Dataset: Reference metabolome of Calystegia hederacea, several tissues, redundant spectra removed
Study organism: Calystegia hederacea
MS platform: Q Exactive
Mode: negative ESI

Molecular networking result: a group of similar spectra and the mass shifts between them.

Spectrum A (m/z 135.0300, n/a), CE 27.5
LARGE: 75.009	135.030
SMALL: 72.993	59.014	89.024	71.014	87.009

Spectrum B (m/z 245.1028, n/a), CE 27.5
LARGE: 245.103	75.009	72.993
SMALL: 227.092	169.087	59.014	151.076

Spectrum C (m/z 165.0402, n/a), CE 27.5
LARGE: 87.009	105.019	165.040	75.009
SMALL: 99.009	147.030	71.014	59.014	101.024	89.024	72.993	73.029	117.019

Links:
B = A +C7H10O (110.073)
C = A +CH2O (30.010)

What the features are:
A: Putatively Threonic acid (C4H8O5, [M-H]-): O=C(O)C(O)C(O)CO. Belongs to Organooxygen compounds.
B: Ion C11H17O6-, likely [M-H]- of C11H18O6; structure open.
C: Ion formula C5H9O6-; adduct and structure open. Class: Organooxygen compounds.
